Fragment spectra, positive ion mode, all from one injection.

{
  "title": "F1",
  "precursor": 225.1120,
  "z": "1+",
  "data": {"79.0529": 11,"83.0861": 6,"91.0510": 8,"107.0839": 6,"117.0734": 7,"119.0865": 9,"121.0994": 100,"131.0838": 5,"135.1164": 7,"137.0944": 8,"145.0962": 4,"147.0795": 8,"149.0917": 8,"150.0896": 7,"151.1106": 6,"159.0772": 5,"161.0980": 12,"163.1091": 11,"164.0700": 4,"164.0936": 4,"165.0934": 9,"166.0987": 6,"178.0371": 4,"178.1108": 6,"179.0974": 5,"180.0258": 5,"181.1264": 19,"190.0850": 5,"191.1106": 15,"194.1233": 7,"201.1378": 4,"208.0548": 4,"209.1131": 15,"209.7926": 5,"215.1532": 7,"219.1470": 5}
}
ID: The ion is C12H17O4+. Confidence 0.90. Eluted at 2.5 min.
Annotated peaks: 79.0529: C6H7+; 107.0839: C8H11+; 121.0994: C9H13+; 131.0838: C10H11+ (C2H6O4 lost); 135.1164: C10H15+ (C2H2O4 lost); 137.0944: C9H13O+ (C3H4O3 lost); 147.0795: C10H11O+ (C2H6O3 lost); 151.1106: C10H15O+ (C2H2O3 lost)

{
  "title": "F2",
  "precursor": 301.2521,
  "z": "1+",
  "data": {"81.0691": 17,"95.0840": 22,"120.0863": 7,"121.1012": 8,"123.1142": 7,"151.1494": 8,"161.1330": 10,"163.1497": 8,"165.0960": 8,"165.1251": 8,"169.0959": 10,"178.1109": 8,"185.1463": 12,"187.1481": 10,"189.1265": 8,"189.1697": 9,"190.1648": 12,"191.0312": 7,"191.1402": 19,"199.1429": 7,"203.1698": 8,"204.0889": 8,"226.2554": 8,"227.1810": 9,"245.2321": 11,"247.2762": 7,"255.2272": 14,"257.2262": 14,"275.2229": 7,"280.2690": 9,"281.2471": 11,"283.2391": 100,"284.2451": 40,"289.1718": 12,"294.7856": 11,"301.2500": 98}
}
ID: The ion is C21H33O+. Confidence 0.97. Eluted at 5.0 min.
Structure candidates for C21H32O [M+H]+, most likely first: 5alpha-Pregn-2-en-20-one, CC(=O)C1CCC2C3CCC4CC=CCC4(C)C3CCC12C (0.07); C=C1CCC2C3CC=C4CC(C)(O)CCC4(C)C3CCC12C (0.04); C=CC1CCC2C3CC=C4CC(O)CCC4(C)C3CCC12C (0.04); something else (0.85)
Annotated peaks: 81.0691: C6H9+; 95.0840: C7H11+; 121.1012: C9H13+; 187.1481: C14H19+; 189.1265: C13H17O+; 257.2262: C19H29+ (C2H4O lost); 283.2391: C21H31+ (H2O lost); 301.2500: precursor

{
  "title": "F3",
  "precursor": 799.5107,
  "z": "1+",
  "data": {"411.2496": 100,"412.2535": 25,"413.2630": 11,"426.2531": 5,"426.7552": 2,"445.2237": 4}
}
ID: The ion is C48H72NaO8+. Likely class: Steroids and steroid derivatives. Confidence 0.99. Eluted at 4.0 min.
Annotated peaks: 413.2630: C24H38NaO4+

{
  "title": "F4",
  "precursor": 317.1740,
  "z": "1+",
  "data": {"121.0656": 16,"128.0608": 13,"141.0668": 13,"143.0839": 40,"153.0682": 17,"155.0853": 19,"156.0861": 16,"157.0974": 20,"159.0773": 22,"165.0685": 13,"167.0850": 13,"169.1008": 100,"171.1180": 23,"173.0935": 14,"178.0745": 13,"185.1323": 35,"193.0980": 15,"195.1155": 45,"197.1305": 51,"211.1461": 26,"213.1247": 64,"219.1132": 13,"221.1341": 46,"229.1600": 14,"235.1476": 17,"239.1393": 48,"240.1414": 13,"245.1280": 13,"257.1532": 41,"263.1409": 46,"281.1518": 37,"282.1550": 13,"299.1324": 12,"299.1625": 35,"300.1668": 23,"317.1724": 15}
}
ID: The ion is C19H25O4+. Confidence 1.00. Eluted at 2.7 min.
Annotated peaks: 128.0608: C10H8+•; 143.0839: C11H11+; 153.0682: C12H9+; 155.0853: C12H11+; 165.0685: C13H9+; 167.0850: C13H11+; 169.1008: C13H13+; 185.1323: C14H17+; 195.1155: C15H15+; 197.1305: C15H17+; 211.1461: C16H19+; 213.1247: C15H17O+; 235.1476: C18H19+ (CH6O4 lost); 257.1532: C17H21O2+ (C2H4O2 lost); 263.1409: C19H19O+ (3 H2O lost); 281.1518: C19H21O2+ (2 H2O lost); 299.1625: C19H23O3+ (H2O lost); 317.1724: precursor

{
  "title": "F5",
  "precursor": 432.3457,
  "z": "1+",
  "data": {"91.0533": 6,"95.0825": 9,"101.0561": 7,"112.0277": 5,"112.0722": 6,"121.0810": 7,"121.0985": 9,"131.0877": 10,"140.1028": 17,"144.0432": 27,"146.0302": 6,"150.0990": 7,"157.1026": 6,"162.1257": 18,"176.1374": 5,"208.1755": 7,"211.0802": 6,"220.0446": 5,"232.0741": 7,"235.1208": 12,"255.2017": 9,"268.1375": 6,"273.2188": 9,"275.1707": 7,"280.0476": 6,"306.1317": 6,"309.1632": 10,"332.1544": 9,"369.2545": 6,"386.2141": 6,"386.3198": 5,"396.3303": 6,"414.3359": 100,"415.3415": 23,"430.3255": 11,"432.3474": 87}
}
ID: The ion is C27H46NO3+. Confidence 0.95. Eluted at 3.1 min.
Annotated peaks: 91.0533: C7H7+; 144.0432: C9H6NO+; 162.1257: C11H16N+; 273.2188: C19H29O+; 414.3359: C27H44NO2+ (H2O lost); 432.3474: precursor

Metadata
Source: Homo sapiens
Mass spectrometer: maXis
Material: feces
Clinical group: healthy
Extract: methanol-water (1:1)
Method: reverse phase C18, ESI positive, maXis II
Study: twin study
